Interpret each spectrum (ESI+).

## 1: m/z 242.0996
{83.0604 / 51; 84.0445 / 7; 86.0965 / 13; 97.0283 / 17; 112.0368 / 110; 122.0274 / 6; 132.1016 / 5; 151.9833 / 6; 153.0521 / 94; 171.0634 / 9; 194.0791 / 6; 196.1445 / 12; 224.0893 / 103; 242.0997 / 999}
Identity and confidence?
C9H17NO5, seen as [M+Na]+. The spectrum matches pantothenic acid, OC(C(=O)NCCC(=O)O)C(C)(C)CO (MSI level 2). Regioisomers cannot be ruled out by MS2. Compound class: Organic oxygen compounds / Organooxygen compounds. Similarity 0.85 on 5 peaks. RT = 33 s.
Peaks:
  112.0368: C3H7NNaO2+ loss of C6H10O3
  153.0521: C6H10NaO3+ loss of C3H7NO2
  171.0634: C6H12NaO4+ loss of C3H5NO
  194.0791: C8H13NNaO3+ loss of CH4O2
  224.0893: C9H15NNaO4+ loss of H2O
  242.0997: C9H17NNaO5+ (precursor)

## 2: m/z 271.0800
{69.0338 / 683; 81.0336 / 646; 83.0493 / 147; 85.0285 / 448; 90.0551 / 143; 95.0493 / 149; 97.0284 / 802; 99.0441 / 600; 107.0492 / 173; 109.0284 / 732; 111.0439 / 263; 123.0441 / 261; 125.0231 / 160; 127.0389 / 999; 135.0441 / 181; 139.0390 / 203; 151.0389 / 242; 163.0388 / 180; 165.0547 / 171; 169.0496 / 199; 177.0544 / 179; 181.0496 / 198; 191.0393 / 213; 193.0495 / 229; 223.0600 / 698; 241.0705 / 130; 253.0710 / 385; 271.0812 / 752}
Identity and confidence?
Ion formula C12H15O7+; adduct and structure open. (p = 0.99). RT = 23 s.
Peaks:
  69.0338: C4H5O+
  81.0336: C5H5O+ loss of C7H10O6
  83.0493: C5H7O+ loss of C7H8O6
  85.0285: C4H5O2+ loss of C8H10O5
  95.0493: C6H7O+ loss of C6H8O6
  97.0284: C5H5O2+ loss of C7H10O5
  99.0441: C5H7O2+ loss of C7H8O5
  107.0492: C7H7O+ loss of C5H8O6
  109.0284: C6H5O2+ loss of C6H10O5
  111.0439: C6H7O2+ loss of C6H8O5
  123.0441: C7H7O2+ loss of C5H8O5
  125.0231: C6H5O3+ loss of C6H10O4
  127.0389: C6H7O3+ loss of C6H8O4
  135.0441: C8H7O2+ loss of C4H8O5
  139.0390: C7H7O3+ loss of C5H8O4
  151.0389: C8H7O3+ loss of C4H8O4
  163.0388: C9H7O3+ loss of C3H8O4
  165.0547: C9H9O3+ loss of C3H6O4
  169.0496: C8H9O4+ loss of C4H6O3
  177.0544: C10H9O3+ loss of C2H6O4
  181.0496: C9H9O4+ loss of C3H6O3
  193.0495: C10H9O4+ loss of C2H6O3
  223.0600: C11H11O5+ loss of CH4O2
  241.0705: C11H13O6+ loss of CH2O
  253.0710: C12H13O6+ loss of H2O
  271.0812: C12H15O7+ (precursor)

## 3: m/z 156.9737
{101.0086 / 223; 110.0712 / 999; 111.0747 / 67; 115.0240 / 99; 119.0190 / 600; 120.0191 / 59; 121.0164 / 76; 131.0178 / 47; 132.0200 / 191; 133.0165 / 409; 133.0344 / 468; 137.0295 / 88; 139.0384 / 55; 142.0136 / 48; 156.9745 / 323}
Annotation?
No annotation. RT = 16 s

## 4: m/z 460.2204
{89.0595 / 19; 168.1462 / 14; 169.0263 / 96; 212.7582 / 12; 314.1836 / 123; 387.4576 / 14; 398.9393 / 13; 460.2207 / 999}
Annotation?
Ion C25H31N3NaO4+, likely [M+Na]+ of C25H31N3O4; structure open. (p = 0.95). RT = 166 s.
Peaks:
  168.1462: C7H19N3Na+
  169.0263: C9H6NaO2+
  314.1836: C16H25N3NaO2+ loss of C9H6O2
  460.2207: C25H31N3NaO4+ (precursor)
Structure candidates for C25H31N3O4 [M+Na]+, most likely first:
  NCCCNCCCCN(C(=O)C=Cc1ccc(O)cc1)C(=O)C=Cc1ccc(O)cc1 0.11
  Dicoumaroyl Spermidine, O=C(C=Cc1ccc(O)cc1)NCCCCNCCCNC(=O)C=Cc1ccc(O)cc1 0.04
  none of these 0.85

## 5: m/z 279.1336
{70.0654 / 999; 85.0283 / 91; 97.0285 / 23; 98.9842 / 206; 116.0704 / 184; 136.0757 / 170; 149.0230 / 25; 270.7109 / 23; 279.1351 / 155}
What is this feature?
Ion C14H19N2O4+, likely [M+H]+ of C14H18N2O4; structure open. Likely class: Carboxylic acids and derivatives. (p = 0.95). RT = 32 s.
Peaks:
  70.0654: C4H8N+
  85.0283: C4H5O2+ loss of C10H14N2O2
  116.0704: C5H10NO2+ loss of C9H9NO2
  136.0757: C8H10NO+ loss of C6H9NO3
  279.1351: C14H19N2O4+ (precursor)
Structure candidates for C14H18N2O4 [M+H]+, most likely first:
  prolyltyrosine, O=C(O)C(Cc1ccc(O)cc1)NC(=O)C1CCCN1 0.46
  none of these 0.54

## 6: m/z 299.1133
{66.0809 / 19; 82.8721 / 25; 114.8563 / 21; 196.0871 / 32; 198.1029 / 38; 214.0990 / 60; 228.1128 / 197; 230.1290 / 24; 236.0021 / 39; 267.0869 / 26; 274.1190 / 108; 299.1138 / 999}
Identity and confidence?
Ion formula C15H15N4O3+; adduct and structure open. Another ion of the same compound would help confirm this. (p = 0.95). RT = 179 s.
Peaks:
  196.0871: C12H10N3+ loss of C3H5NO3
  198.1029: C12H12N3+ loss of C3H3NO3
  228.1128: C13H14N3O+ loss of C2HNO2
  267.0869: C14H11N4O2+ loss of CH4O
  299.1138: C15H15N4O3+ (precursor)

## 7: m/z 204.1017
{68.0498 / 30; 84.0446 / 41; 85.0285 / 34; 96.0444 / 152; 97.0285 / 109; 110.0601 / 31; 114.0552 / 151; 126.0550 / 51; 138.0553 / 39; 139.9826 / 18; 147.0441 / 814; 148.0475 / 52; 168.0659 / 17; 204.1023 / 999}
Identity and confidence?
Ion formula C12H14NO2+; adduct and structure open. (p = 0.99). RT = 179 s.
Peaks:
  84.0446: C4H6NO+ loss of C8H8O
  85.0285: C4H5O2+ loss of C8H9N
  96.0444: C5H6NO+ loss of C7H8O
  97.0285: C5H5O2+ loss of C7H9N
  114.0552: C5H8NO2+ loss of C7H6
  126.0550: C6H8NO2+ loss of C6H6
  138.0553: C7H8NO2+ loss of C5H6
  147.0441: C9H7O2+ loss of C3H7N
  204.1023: C12H14NO2+ (precursor)

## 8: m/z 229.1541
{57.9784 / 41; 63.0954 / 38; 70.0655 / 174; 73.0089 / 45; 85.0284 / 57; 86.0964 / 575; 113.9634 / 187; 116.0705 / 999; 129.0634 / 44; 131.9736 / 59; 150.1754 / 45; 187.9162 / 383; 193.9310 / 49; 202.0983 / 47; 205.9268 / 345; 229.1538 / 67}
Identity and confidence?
Ion C11H21N2O3+, likely [M+H]+ of C11H20N2O3; structure open. Likely class: Carboxylic acids and derivatives. (p = 0.95). RT = 58 s.
Peaks:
  70.0655: C4H8N+ loss of C7H13NO3
  85.0284: C4H5O2+ loss of C7H16N2O
  86.0964: C5H12N+ loss of C6H9NO3
  116.0705: C5H10NO2+ loss of C6H11NO
  229.1538: C11H21N2O3+ (precursor)
Structure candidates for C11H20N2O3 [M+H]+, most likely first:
  Leucylproline, CC(C)CC(N)C(=O)N1CCCC1C(=O)O 0.34
  H-Ile-Pro-OH, CCC(C)C(N)C(=O)N1CCCC1C(=O)O 0.15
  none of these 0.51

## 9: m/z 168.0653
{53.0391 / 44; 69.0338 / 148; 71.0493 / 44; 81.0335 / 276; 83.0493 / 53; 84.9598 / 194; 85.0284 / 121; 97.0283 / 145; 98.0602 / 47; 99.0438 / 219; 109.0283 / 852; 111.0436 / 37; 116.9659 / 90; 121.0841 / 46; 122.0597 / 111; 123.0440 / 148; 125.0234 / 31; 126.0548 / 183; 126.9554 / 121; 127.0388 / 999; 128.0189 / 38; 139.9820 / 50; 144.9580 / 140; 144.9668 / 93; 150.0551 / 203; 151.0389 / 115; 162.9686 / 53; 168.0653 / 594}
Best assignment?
Ion formula C8H10NO3+; adduct and structure open. (p = 0.95). RT = 41 s.
Peaks:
  53.0391: C4H5+ loss of C4H5NO3
  69.0338: C4H5O+ loss of C4H5NO2
  71.0493: C4H7O+ loss of C4H3NO2
  81.0335: C5H5O+ loss of C3H5NO2
  83.0493: C5H7O+ loss of C3H3NO2
  85.0284: C4H5O2+ loss of C4H5NO
  97.0283: C5H5O2+ loss of C3H5NO
  98.0602: C5H8NO+ loss of C3H2O2
  99.0438: C5H7O2+ loss of C3H3NO
  109.0283: C6H5O2+ loss of C2H5NO
  122.0597: C7H8NO+ loss of CH2O2
  123.0440: C7H7O2+ loss of CH3NO
  126.0548: C6H8NO2+ loss of C2H2O
  127.0388: C6H7O3+ loss of C2H3N
  150.0551: C8H8NO2+ loss of H2O
  151.0389: C8H7O3+ loss of NH3
  168.0653: C8H10NO3+ (precursor)

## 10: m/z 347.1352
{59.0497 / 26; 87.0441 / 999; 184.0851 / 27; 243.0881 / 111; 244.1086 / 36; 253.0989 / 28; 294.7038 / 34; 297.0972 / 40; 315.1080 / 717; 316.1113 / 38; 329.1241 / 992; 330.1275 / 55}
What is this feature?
Ion C16H19N4O5+, likely [M+H]+ of C16H18N4O5; structure open. (p = 0.91). RT = 171 s.
Peaks:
  87.0441: C4H7O2+
  243.0881: C12H11N4O2+ loss of C4H8O3
  315.1080: C15H15N4O4+ loss of CH4O
  329.1241: C16H17N4O4+ loss of H2O

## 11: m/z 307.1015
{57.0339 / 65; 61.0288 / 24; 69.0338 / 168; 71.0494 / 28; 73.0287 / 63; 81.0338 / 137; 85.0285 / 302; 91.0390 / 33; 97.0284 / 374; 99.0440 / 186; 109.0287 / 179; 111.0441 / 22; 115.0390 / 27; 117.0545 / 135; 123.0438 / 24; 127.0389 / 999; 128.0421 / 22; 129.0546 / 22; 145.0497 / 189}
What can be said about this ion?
Ion formula C12H19O9+; adduct and structure open. (p = 1.00). RT = 24 s.
Peaks:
  57.0339: C3H5O+
  69.0338: C4H5O+
  73.0287: C3H5O2+
  81.0338: C5H5O+
  85.0285: C4H5O2+
  97.0284: C5H5O2+
  99.0440: C5H7O2+
  109.0287: C6H5O2+ loss of C6H14O7
  117.0545: C5H9O3+ loss of C7H10O6
  127.0389: C6H7O3+ loss of C6H12O6
  145.0497: C6H9O4+ loss of C6H10O5

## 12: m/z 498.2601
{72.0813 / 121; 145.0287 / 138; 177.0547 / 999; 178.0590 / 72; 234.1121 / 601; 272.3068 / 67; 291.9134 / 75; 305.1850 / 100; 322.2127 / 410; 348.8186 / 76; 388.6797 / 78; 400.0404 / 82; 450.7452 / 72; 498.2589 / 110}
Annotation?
[M+H]+ of C27H35N3O6. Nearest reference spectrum Di-feruloyl-spermidine, c1(C=CC(=O)NCCCCNCCCNC(=O)C=Cc2ccc(O)c(OC)c2)ccc(O)c(OC)c1; the fit is partial, so an isomer is as likely. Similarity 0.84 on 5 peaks. RT = 181 s.
Peaks:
  145.0287: C9H5O2+
  177.0547: C10H9O3+
  234.1121: C13H16NO3+
  305.1850: C17H25N2O3+ loss of C10H11NO3
  322.2127: C17H28N3O3+ loss of C10H8O3
  498.2589: C27H36N3O6+ (precursor)

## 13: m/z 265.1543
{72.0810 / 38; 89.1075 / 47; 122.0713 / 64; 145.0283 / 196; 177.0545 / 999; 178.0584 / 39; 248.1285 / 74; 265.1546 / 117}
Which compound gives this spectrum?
[M+H]+ of Feruloylputrescine (C14H20N2O3); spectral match. COc1cc(C=CC(=O)NCCCCN)ccc1O Stereochemistry is not determined. Belongs to Phenylpropanoids and polyketides / Cinnamic acids and derivatives. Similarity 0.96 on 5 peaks. RT = 106 s.
Peaks:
  72.0810: C4H10N+ from *CCCCN
  89.1075: C4H13N2+ from *NCCCCN
  145.0283: C9H5O2+ loss of C5H16N2O
  177.0545: C10H9O3+ feruloyl acylium
  248.1285: C14H18NO3+ loss of NH3
  265.1546: C14H21N2O3+ (precursor)

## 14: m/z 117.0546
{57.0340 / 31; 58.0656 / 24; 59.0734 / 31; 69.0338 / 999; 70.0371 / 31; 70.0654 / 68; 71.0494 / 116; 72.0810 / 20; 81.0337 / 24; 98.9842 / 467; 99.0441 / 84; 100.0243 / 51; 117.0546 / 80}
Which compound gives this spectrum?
Ion formula C5H9O3+; adduct and structure open. (p = 1.00). RT = 23 s.
Peaks:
  69.0338: C4H5O+ loss of CH4O2
  71.0494: C4H7O+ loss of CH2O2
  99.0441: C5H7O2+ loss of H2O
  117.0546: C5H9O3+ (precursor)
Structure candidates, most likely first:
  3,7-dioxabicyclo[4.1.0]heptan-5-ol, OC1COCC2OC12 as [M+H]+ 0.08
  2,6-dioxabicyclo[3.2.0]heptan-4-ol, OC1COC2COC12 as [M+H]+ 0.04
  2,5-Anhydro-xylitol, OCC1OCC(O)C1O as [M+H-H2O]+ 0.04
  2-(hydroxymethyl)-2,3-dihydrofuran-3-ol, OCC1OC=CC1O as [M+H]+ 0.03
  none of these 0.81

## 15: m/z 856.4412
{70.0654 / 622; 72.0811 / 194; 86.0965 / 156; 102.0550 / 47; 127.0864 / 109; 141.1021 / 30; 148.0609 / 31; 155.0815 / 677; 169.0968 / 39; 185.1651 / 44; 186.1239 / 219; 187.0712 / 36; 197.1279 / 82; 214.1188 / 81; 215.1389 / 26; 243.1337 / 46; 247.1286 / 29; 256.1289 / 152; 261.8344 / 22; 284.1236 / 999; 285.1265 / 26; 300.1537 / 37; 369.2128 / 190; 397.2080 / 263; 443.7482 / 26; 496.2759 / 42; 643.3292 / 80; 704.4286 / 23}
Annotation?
Ion C37H62N9O14+, likely [M+H]+ of C37H61N9O14; structure open. Likely class: Carboxylic acids and derivatives. (p = 0.98). RT = 163 s.
Peaks:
  70.0654: C4H8N+
  72.0811: C4H10N+
  86.0965: C5H12N+
  102.0550: C4H8NO2+
  127.0864: C6H11N2O+
  155.0815: C7H11N2O2+
  185.1651: C10H21N2O+
  186.1239: C8H16N3O2+
  197.1279: C10H17N2O2+
  214.1188: C9H16N3O3+
  243.1337: C11H19N2O4+
  256.1289: C11H18N3O4+
  284.1236: C12H18N3O5+
  643.3292: C28H47N6O11+

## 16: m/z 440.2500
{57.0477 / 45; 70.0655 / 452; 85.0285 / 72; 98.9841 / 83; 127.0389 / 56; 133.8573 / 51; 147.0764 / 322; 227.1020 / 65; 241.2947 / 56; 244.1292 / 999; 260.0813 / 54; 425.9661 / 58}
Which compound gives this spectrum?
Ion C20H34N5O6+, likely [M+H]+ of C20H33N5O6; structure open. Likely class: Polypeptides. (p = 0.96). RT = 32 s.
Peaks:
  70.0655: C4H8N+
  85.0285: C4H5O2+
  127.0389: C6H7O3+
  147.0764: C5H11N2O3+
  227.1020: C10H15N2O4+
  244.1292: C10H18N3O4+ loss of C10H16N2O2
Structure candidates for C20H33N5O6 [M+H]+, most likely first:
  CC(C)C(NC(=O)C1CCCN1)C(=O)N1CCCC1C(=O)NC(CCC(N)=O)C(=O)O (in silico) 0.22
  none of these 0.78

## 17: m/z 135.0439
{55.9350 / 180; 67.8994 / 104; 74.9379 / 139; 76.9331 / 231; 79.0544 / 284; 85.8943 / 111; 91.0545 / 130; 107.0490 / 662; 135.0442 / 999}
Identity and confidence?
Ion formula C8H7O2+; adduct and structure open. May be an in-source fragment. (p = 1.00). RT = 144 s.
Peaks:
  79.0544: C6H7+ loss of C2O2
  91.0545: C7H7+ loss of CO2
  107.0490: C7H7O+ loss of CO
  135.0442: C8H7O2+ (precursor)

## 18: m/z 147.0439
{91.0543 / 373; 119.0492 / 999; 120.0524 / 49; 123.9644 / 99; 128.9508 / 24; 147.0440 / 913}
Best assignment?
Ion formula C9H7O2+; adduct and structure open. May be an in-source fragment. (p = 1.00). RT = 158 s.
Peaks:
  91.0543: C7H7+ loss of C2O2
  119.0492: C8H7O+ loss of CO
  147.0440: C9H7O2+ (precursor)

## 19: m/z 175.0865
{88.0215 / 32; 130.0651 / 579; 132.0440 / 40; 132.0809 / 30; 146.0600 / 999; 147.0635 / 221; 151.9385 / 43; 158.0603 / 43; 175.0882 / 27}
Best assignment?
Ion C10H11N2O+, likely [M+H]+ of C10H10N2O; structure open. (p = 0.84). RT = 143 s.
Peaks:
  130.0651: C9H8N+ loss of CH3NO
  146.0600: C9H8NO+ loss of CH3N
  158.0603: C10H8NO+ loss of NH3
  175.0882: C10H11N2O+ (precursor)
Structure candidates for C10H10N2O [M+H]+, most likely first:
  spiro[1H-indole-3,3'-azetidine]-2-one, O=C1Nc2ccccc2C12CNC2 0.13
  O=C1Nc2ccccc2C12CCN2 (in silico) 0.13
  none of these 0.74

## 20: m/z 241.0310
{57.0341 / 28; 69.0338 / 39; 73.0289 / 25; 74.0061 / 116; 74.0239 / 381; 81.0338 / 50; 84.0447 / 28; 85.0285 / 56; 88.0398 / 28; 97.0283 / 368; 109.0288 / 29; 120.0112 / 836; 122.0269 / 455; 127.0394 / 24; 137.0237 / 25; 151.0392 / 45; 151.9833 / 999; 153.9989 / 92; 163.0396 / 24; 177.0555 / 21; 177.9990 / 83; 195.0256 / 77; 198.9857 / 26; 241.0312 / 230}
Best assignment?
Cystine, C6H12N2O4S2, [M+H]+, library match (level 2). SMILES NC(CSSCC(N)C(=O)O)C(=O)O. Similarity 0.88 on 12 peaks. RT = 24 s.
Peaks:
  73.0289: C3H5O2+ loss of C3H8N2O2S2
  74.0061: C2H4NS+ loss of C4H9NO4S
  74.0239: C2H4NO2+ loss of C4H9NO2S2
  88.0398: C3H6NO2+ loss of C3H7NO2S2
  120.0112: C3H6NO2S+ loss of C3H7NO2S
  122.0269: C3H8NO2S+ loss of C3H5NO2S
  151.9833: C3H6NO2S2+ loss of C3H7NO2
  153.9989: C3H8NO2S2+ loss of C3H5NO2
  177.9990: C5H8NO2S2+ loss of CH5NO2
  195.0256: C5H11N2O2S2+ loss of CH2O2
  241.0312: C6H13N2O4S2+ (precursor)

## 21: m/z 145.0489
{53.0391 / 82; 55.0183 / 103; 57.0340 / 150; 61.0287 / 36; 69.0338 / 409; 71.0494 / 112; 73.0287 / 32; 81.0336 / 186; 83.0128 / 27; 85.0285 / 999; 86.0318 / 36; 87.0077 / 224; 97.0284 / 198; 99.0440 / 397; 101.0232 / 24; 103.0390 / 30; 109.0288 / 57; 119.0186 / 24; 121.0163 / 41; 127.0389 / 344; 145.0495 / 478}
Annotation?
Level 3: related to the [M+H-H2O]+ ion of Monomethyl glutaric acid, COC(=O)CCCC(=O)O, with +O (+15.9949 Da). Ion formula C6H9O4+. Probably an extra oxygen (hydroxylated or oxidized form); the site is not known. The formula is firmer than the structure. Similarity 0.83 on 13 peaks. RT = 15 s.
Peaks:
  53.0391: C4H5+ loss of C2H4O4
  55.0183: C3H3O+ loss of C3H6O3
  57.0340: C3H5O+ loss of C3H4O3
  61.0287: C2H5O2+ loss of C4H4O2
  69.0338: C4H5O+ loss of C2H4O3
  71.0494: C4H7O+ loss of C2H2O3
  73.0287: C3H5O2+ loss of C3H4O2
  81.0336: C5H5O+ loss of CH2O2 + H2O
  85.0285: C4H5O2+ loss of C2H4O2
  97.0284: C5H5O2+ loss of CH4O2
  99.0440: C5H7O2+ loss of CH2O2
  101.0232: C4H5O3+ loss of C2H4O
  127.0389: C6H7O3+ loss of H2O
  145.0495: C6H9O4+ (precursor)

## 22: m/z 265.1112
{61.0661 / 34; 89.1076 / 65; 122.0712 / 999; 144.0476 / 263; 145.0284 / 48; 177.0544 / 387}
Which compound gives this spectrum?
Ion formula C12H17N4OS+; adduct and structure open. Likely class: Diazines. (p = 0.94). RT = 67 s.
Peaks:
  89.1076: C4H13N2+ loss of C8H4N2OS
  122.0712: C6H8N3+ loss of C6H9NOS
  144.0476: C6H10NOS+ loss of C6H7N3

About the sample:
Acquired on: Q Exactive
Preparation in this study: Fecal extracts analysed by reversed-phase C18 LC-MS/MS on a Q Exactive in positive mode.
This injection: run type: medium control
Data set: ONR Primary - Rat - fecal
Accession: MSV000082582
